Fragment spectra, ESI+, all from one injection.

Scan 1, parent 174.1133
(139.0755, 999) [C8H11O2+]
(157.0860, 846) [C8H13O3+]
(146.0602, 362)
(111.0808, 331) [C7H11O+]
(93.0704, 327) [C7H9+]
(97.0653, 311) [C6H9O+]
(158.0602, 100)
(79.0549, 73) [C6H7+]
(140.0787, 72)
(158.0894, 66)
(121.0651, 63) [C8H9O+]
(154.1227, 55)
(127.0757, 45) [C7H11O2+]
(172.1334, 43)
Call: Ion C8H16NO3+, likely [M+NH4]+ of C8H12O3; structure open. Estimated probability 0.90. Retention 192 s.

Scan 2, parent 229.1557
(114.0917, 999) [C6H12NO+]
(130.0864, 899) [C6H12NO2+]
(72.0815, 460) [C4H10N+]
(229.1542, 190) [C11H21N2O3+ (precursor)]
(115.0950, 157)
(70.0658, 143) [C4H8N+]
(198.1490, 117)
(131.0899, 56)
(100.1125, 55) [C6H14N+]
(227.1746, 49)
(86.0970, 43) [C5H12N+]
(201.0908, 41)
(185.0960, 40)
Call: Ion C11H21N2O3+, likely [M+H]+ of C11H20N2O3; structure open. Likely class: Carboxylic acids and derivatives. Estimated probability 0.99. Retention 196 s.

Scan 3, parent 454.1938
(204.0867, 999) [C8H14NO5+]
(126.0551, 933) [C6H8NO2+]
(138.0550, 605) [C7H8NO2+]
(186.0761, 454) [C8H12NO4+]
(436.1252, 400)
(435.1389, 357)
(187.0603, 333) [C8H11O5+]
(127.0392, 314) [C6H7O3+]
(144.0656, 300) [C6H10NO3+]
(168.0656, 282) [C8H10NO3+]
(236.1125, 267) [C9H18NO6+]
(70.0659, 223) [C4H8N+]
(437.1509, 222)
(99.0445, 207) [C5H7O2+]
(84.0449, 206) [C4H6NO+]
(452.2266, 201)
(436.1623, 196)
(419.0995, 190)
(417.1240, 182)
(421.1180, 181)
(419.1357, 179)
(136.0761, 175) [C8H10NO+]
(98.0604, 172) [C5H8NO+]
(225.0910, 171) [C15H13O2+]
(375.1082, 171)
(86.0970, 165) [C5H12N+]
(435.1751, 161) [C18H29NO11+•]
(418.1161, 159)
Call: Ion C18H32NO12+, likely [M+H]+ of C18H31NO12; structure open. Estimated probability 0.94. Retention 193 s.

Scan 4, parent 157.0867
(139.0755, 999) [C8H11O2+]
(97.0653, 955) [C6H9O+]
(93.0704, 773) [C7H9+]
(111.0808, 598) [C7H11O+]
(111.0444, 326) [C6H7O2+]
(79.0549, 320) [C6H7+]
(155.0704, 306)
(121.0651, 249) [C8H9O+]
(157.0861, 234) [C8H13O3+ (precursor)]
(106.9924, 214)
(95.0861, 182) [C7H11+]
(99.0445, 162) [C5H7O2+]
(81.0705, 159) [C6H9+]
(155.1068, 151)
(114.0917, 137)
(109.0652, 115) [C7H9O+]
(125.0028, 104)
(137.0599, 100)
(125.0601, 84) [C7H9O2+]
(69.0706, 76) [C5H9+]
(140.0788, 74)
(98.0605, 71)
(83.0498, 70) [C5H7O+]
(95.0497, 65) [C6H7O+]
(98.0687, 65)
(67.0549, 54) [C5H7+]
(138.0010, 52)
(94.0738, 51)
Call: The ion is C8H13O3+. Estimated probability 1.00. Retention 197 s.

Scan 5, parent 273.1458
(130.0865, 999) [C6H12NO2+]
(70.0659, 226) [C4H8N+]
(256.1183, 163) [C12H18NO5+]
(273.1444, 104) [C12H21N2O5+ (precursor)]
(84.0450, 90) [C4H6NO+]
(144.0657, 83) [C6H10NO3+]
(255.1493, 78)
(131.0899, 57)
(161.0918, 40) [C6H13N2O3+]
Call: Ion C12H21N2O5+, likely [M+H]+ of C12H20N2O5; structure open. Estimated probability 0.96. Retention 177 s.
Possible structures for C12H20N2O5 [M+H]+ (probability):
  COC(=O)C(N)CCC(=O)N1CCCC1C(=O)OC (in silico), p=17%
  other, p=83%

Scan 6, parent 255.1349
(255.1339, 999) [C12H19N2O4+ (precursor)]
(98.0605, 436) [C5H8NO+]
(195.1128, 183) [C10H15N2O2+]
(130.0865, 101) [C6H12NO2+]
(253.1542, 63)
(70.0658, 59) [C4H8N+]
(214.0160, 55)
(180.1384, 54) [C11H18NO+]
(236.1283, 48)
(253.1648, 47)
(236.0915, 44)
(236.1644, 41)
(237.1234, 41) [C12H17N2O3+]
(238.1071, 40) [C12H16NO4+]
(194.0812, 40) [C10H12NO3+]
(194.1177, 34) [C11H16NO2+]
(170.0264, 34)
(238.1434, 33)
(211.1440, 33) [C11H19N2O2+]
(192.1020, 31) [C11H14NO2+]
(182.1177, 31) [C10H16NO2+]
(208.0968, 30) [C11H14NO3+]
(232.0269, 29)
(210.1126, 29) [C11H16NO3+]
(211.1114, 29)
(196.0969, 29) [C10H14NO3+]
(253.1173, 28)
(222.0763, 27)
Call: Ion C12H19N2O4+, likely [M+H]+ of C12H18N2O4; structure open. Estimated probability 0.86. Retention 195 s.

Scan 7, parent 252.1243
(88.0399, 999) [C3H6NO2+]
(252.1228, 795) [C13H18NO4+ (precursor)]
(233.0922, 769)
(234.1125, 614) [C13H16NO3+]
(250.1802, 538)
(250.1437, 435)
(233.1285, 290)
(232.1166, 271)
(164.0707, 228) [C9H10NO2+]
(215.0816, 221)
(176.1072, 194) [C11H14NO+]
(140.0708, 164) [C7H10NO2+]
(216.1022, 162) [C13H14NO2+]
(208.1334, 157) [C12H18NO2+]
(250.1270, 142)
(146.0602, 133) [C9H8NO+]
(206.1177, 131) [C12H16NO2+]
(250.1070, 119)
(120.0811, 104) [C8H10N+]
(215.1183, 97)
(234.0765, 92)
(220.0971, 91) [C12H14NO3+]
(192.1020, 86) [C11H14NO2+]
(190.1227, 79) [C12H16NO+]
(234.0961, 79)
(236.0920, 76) [C12H14NO4+]
(150.0777, 73)
(208.0972, 71) [C11H14NO3+]
Call: Ion C13H18NO4+, likely [M+H]+ of C13H17NO4; structure open. Estimated probability 0.95. Retention 190 s.

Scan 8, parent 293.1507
(293.1488, 999) [C15H21N2O4+ (precursor)]
(120.0811, 247) [C8H10N+]
(136.0619, 184)
(262.9677, 169)
(291.1333, 140)
(275.1393, 133) [C15H19N2O3+]
(291.1698, 126)
(115.0757, 86) [C6H11O2+]
(275.1031, 86)
(277.1187, 86) [C14H17N2O4+]
(276.1222, 76) [C15H18NO4+]
(262.1283, 76)
(220.9573, 74)
(205.0971, 67) [C11H13N2O2+]
(274.1065, 61)
(276.0856, 61)
(232.0964, 58) [C13H14NO3+]
(248.0911, 58) [C13H14NO4+]
(234.1125, 55) [C13H16NO3+]
(246.1120, 53) [C14H16NO3+]
(204.1019, 51) [C12H14NO2+]
(249.1235, 51) [C13H17N2O3+]
(86.0971, 50) [C5H12N+]
(124.0760, 48) [C7H10NO+]
(248.1271, 46)
(233.0922, 46) [C12H13N2O3+]
(276.1577, 43)
(247.1447, 42) [C14H19N2O2+]
Call: The ion is C15H21N2O4+. Estimated probability 0.96. Retention 182 s.

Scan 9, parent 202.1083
(128.0708, 999) [C6H10NO2+]
(111.0444, 655) [C6H7O2+]
(170.0813, 559) [C8H12NO3+]
(175.0867, 476)
(83.0498, 471) [C5H7O+]
(202.1075, 262) [C9H16NO4+ (precursor)]
(126.0552, 259) [C6H8NO2+]
(110.0604, 213) [C6H8NO+]
(138.0551, 201) [C7H8NO2+]
(84.0450, 188) [C4H6NO+]
(184.0969, 179) [C9H14NO3+]
(101.0602, 134) [C5H9O2+]
(152.0707, 130) [C8H10NO2+]
(72.0815, 130) [C4H10N+]
(157.1013, 124)
(154.0864, 121) [C8H12NO2+]
(98.0605, 120) [C5H8NO+]
(200.2376, 119)
(86.0970, 114) [C5H12N+]
(142.0863, 110) [C7H12NO2+]
(125.0600, 109) [C7H9O2+]
(86.0606, 105) [C4H8NO+]
(141.0547, 104) [C7H9O3+]
(126.0916, 104) [C7H12NO+]
(114.0553, 101) [C5H8NO2+]
(173.0964, 96)
(112.1124, 95) [C7H14N+]
(175.0757, 94)
Call: The ion is C9H16NO4+. Estimated probability 1.00. Retention 174 s.

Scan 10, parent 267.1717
(267.1694, 999) [C14H23N2O3+ (precursor)]
(124.0760, 267) [C7H10NO+]
(235.1443, 256) [C13H19N2O2+]
(222.1490, 255) [C13H20NO2+]
(265.1541, 162)
(250.1074, 145)
(190.1229, 127) [C12H16NO+]
(248.1279, 125)
(235.1078, 110)
(249.1228, 95)
(248.0916, 92)
(222.1128, 64) [C12H16NO3+]
(250.1432, 58) [C14H20NO3+]
(207.0768, 57)
(221.1291, 52) [C12H17N2O2+]
(204.1021, 51) [C12H14NO2+]
(249.0864, 49)
(206.0813, 46)
(220.0970, 45)
(166.1228, 44) [C10H16NO+]
(112.0760, 42) [C6H10NO+]
(206.1179, 41) [C12H16NO2+]
(190.0865, 40) [C11H12NO2+]
(179.1181, 39) [C10H15N2O+]
(150.0915, 39) [C9H12NO+]
(177.0913, 39) [C11H13O2+]
(192.1019, 39) [C11H14NO2+]
(208.0970, 39) [C11H14NO3+]
Call: The ion is C14H23N2O3+. Estimated probability 0.95. Retention 178 s.

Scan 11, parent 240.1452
(117.0549, 999) [C5H9O3+]
(223.1179, 356) [C9H19O6+]
(238.1803, 203)
(59.0499, 127) [C3H7O+]
(89.0603, 123) [C4H9O2+]
(163.0965, 88) [C7H15O4+]
(209.0920, 81)
(130.0864, 70)
(238.1434, 64)
(222.1128, 64)
(70.0659, 56)
(133.0860, 56) [C6H13O3+]
(222.0760, 55)
(87.0447, 51) [C4H7O2+]
(240.1431, 50) [C9H22NO6+ (precursor)]
(118.0583, 49)
(221.1284, 48)
(181.0972, 45)
(153.0657, 45)
Call: Ion C9H22NO6+, likely [M+NH4]+ of C9H18O6; structure open. Estimated probability 0.99. Retention 195 s.

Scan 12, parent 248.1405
(231.1130, 999) [C13H15N2O2+]
(160.0759, 184) [C10H10NO+]
(248.1399, 173) [C13H18N3O2+ (precursor)]
(177.1024, 112) [C10H13N2O+]
(246.1488, 112)
(232.1164, 66)
(186.1127, 51)
(159.0918, 46) [C10H11N2+]
(203.1180, 45) [C12H15N2O+]
(219.1128, 44) [C12H15N2O2+]
Call: The ion is C13H18N3O2+. Estimated probability 0.98. Retention 186 s.

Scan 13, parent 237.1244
(237.1231, 999) [C12H17N2O3+ (precursor)]
(89.0603, 779)
(133.0861, 393)
(235.1436, 284)
(205.0972, 238) [C11H13N2O2+]
(159.0653, 162)
(220.0972, 94) [C12H14NO3+]
(218.1179, 74)
(235.1071, 73)
(192.1020, 59) [C11H14NO2+]
(219.1126, 54) [C12H15N2O2+]
(191.1176, 54) [C11H15N2O+]
(177.1119, 52)
(176.1071, 46) [C11H14NO+]
(121.0764, 45) [C7H9N2+]
(208.0606, 44)
(220.0607, 37)
(178.0864, 37) [C10H12NO2+]
(113.0601, 36) [C6H9O2+]
(218.0815, 36)
(220.1334, 35)
(151.0968, 34)
(190.0864, 33) [C11H12NO2+]
(177.1022, 33) [C10H13N2O+]
(177.0916, 32) [C11H13O2+]
(206.0816, 32) [C11H12NO3+]
Call: The ion is C12H17N2O3+. Estimated probability 1.00. Retention 174 s.

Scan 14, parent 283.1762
(89.0603, 999) [C4H9O2+]
(133.0861, 491) [C6H13O3+]
(283.1769, 173) [C12H27O7+ (precursor)]
(177.1123, 118) [C8H17O4+]
(90.0636, 44)
(281.1495, 44)
Call: C12H26O7, seen as [M+H]+. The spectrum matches Hexaethylene glycol, OCCOCCOCCOCCOCCOCCO (MSI level 2). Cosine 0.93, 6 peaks. Retention 192 s.

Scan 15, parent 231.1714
(72.0815, 999) [C4H10N+]
(130.0864, 539) [C6H12NO2+]
(198.1490, 196)
(169.0860, 184)
(197.0810, 159)
(70.0658, 116) [C4H8N+]
(229.1542, 94)
(229.1336, 76)
(131.0898, 75)
(185.0963, 63)
(151.0755, 61)
(231.1703, 61) [C11H23N2O3+ (precursor)]
(86.0970, 60) [C5H12N+]
(187.0753, 56)
(132.1020, 56) [C6H14NO2+]
(55.0550, 56) [C4H7+]
(84.0450, 51) [C4H6NO+]
(215.0920, 51)
(187.1121, 50)
(159.0806, 46)
(73.0848, 44)
(203.1065, 44)
(179.0704, 44)
Call: Ion C11H23N2O3+, likely [M+H]+ of C11H22N2O3; structure open. Estimated probability 1.00. Retention 196 s.

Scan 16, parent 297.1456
(297.1446, 999) [C14H21N2O5+ (precursor)]
(196.0970, 782) [C10H14NO3+]
(295.1661, 515)
(179.0704, 299) [C10H11O3+]
(295.1281, 297)
(278.1021, 286)
(279.1347, 251) [C14H19N2O4+]
(136.0758, 244) [C8H10NO+]
(295.2379, 241)
(280.1173, 203) [C14H18NO5+]
(74.0607, 200) [C3H8NO+]
(237.1233, 192) [C12H17N2O3+]
(252.1230, 184) [C13H18NO4+]
(278.1375, 146)
(234.1121, 122) [C13H16NO3+]
(278.1750, 121)
(192.1020, 106) [C11H14NO2+]
(262.1073, 105) [C14H16NO4+]
(236.0919, 104) [C12H14NO4+]
(137.0598, 101) [C8H9O2+]
(250.1071, 99) [C13H16NO4+]
(280.0819, 98)
(280.1524, 92)
(189.0911, 90) [C12H13O2+]
(220.0968, 85) [C12H14NO3+]
(178.0866, 83) [C10H12NO2+]
(208.0972, 82) [C11H14NO3+]
(295.2053, 80)
Call: Ion C14H21N2O5+, likely [M+H]+ of C14H20N2O5; structure open. Estimated probability 0.96. Retention 193 s.

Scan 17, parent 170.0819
(128.0708, 999) [C6H10NO2+]
(111.0444, 571) [C6H7O2+]
(128.9510, 332)
(170.0813, 288) [C8H12NO3+ (precursor)]
(83.0498, 259) [C5H7O+]
(168.1020, 225)
(110.0604, 202) [C6H8NO+]
(84.0450, 173) [C4H6NO+]
(141.0547, 161) [C7H9O3+]
(152.0708, 155) [C8H10NO2+]
(109.0652, 148) [C7H9O+]
(126.0552, 116) [C6H8NO2+]
(82.0658, 100) [C5H8N+]
(130.9666, 98)
(98.0606, 98) [C5H8NO+]
(123.0807, 92)
(146.9615, 86)
(130.0080, 85)
(124.0760, 76) [C7H10NO+]
(137.0235, 74)
(89.0715, 73)
(109.0288, 72) [C6H5O2+]
(86.0606, 69) [C4H8NO+]
(95.0496, 63) [C6H7O+]
(60.0452, 63) [C2H6NO+]
(148.9772, 63)
(125.0600, 62) [C7H9O2+]
(168.0658, 62)
Call: The ion is C8H12NO3+. Estimated probability 0.99. Retention 174 s.

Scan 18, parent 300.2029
(89.0603, 999) [C4H9O2+]
(283.1752, 870) [C12H27O7+]
(133.0861, 669) [C6H13O3+]
(177.1123, 207)
(284.1787, 123)
(195.1231, 50) [C8H19O5+]
(134.0895, 42)
(298.2016, 42)
Call: Best structure, with high confidence: Hexaethylene glycol, OCCOCCOCCOCCOCCOCCO (C12H26O7, [M+NH4]+). Estimated probability 0.93. Retention 192 s.
Possible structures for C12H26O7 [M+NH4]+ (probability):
  Hexaethylene glycol, OCCOCCOCCOCCOCCOCCO, p=93%
  other, p=7%

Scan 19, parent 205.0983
(188.0708, 999) [C11H10NO2+]
(146.0602, 462) [C9H8NO+]
(205.0973, 305) [C11H13N2O2+ (precursor)]
(189.0743, 107)
(159.0918, 73) [C10H11N2+]
(188.1071, 71)
(144.0809, 67) [C10H10N+]
(149.0235, 67)
(138.0551, 64)
(126.0553, 59)
(203.1181, 57)
(203.0817, 50)
(159.0806, 47)
Call: Formula C11H12N2O2, ion [M+H]+. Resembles Tryptophan (NC(Cc1c[nH]c2ccccc12)C(=O)O) but not peak for peak; possibly an isomer. Alternative with the same formula: O=C(O)CNCc1c[nH]c2ccccc12. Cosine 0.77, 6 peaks. Possibly an in-source product of scan 13. Retention 176 s.

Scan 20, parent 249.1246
(249.1234, 999) [C13H17N2O3+ (precursor)]
(231.1130, 907) [C13H15N2O2+]
(160.0758, 265) [C10H10NO+]
(247.1439, 182)
(177.1024, 177) [C10H13N2O+]
(232.1165, 113)
(186.1127, 113)
(159.0918, 86) [C10H11N2+]
(233.0920, 72) [C12H13N2O3+]
(247.1804, 72)
(247.1082, 71)
(232.0970, 69) [C13H14NO3+]
(219.1129, 65) [C12H15N2O2+]
(203.1181, 50) [C12H15N2O+]
(161.0962, 44) [C11H13O+]
(115.0757, 44) [C6H11O2+]
(231.0773, 41)
(69.0706, 40) [C5H9+]
(204.1023, 39) [C12H14NO2+]
Call: Ion formula probably C13H17N2O3+. Estimated probability 0.90. Retention 186 s.

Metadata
Listed for the study as a whole: Synechococcus, environmental samples
MS platform: Q Exactive HF-X
Study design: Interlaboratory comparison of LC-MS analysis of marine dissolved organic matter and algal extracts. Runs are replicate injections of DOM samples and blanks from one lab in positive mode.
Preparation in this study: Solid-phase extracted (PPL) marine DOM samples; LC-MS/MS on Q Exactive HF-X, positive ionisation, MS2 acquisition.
Method: positive mode, MS2, Q Exactive HF-X
Study: DOM Interlab-LCMS 2021 - lab 18
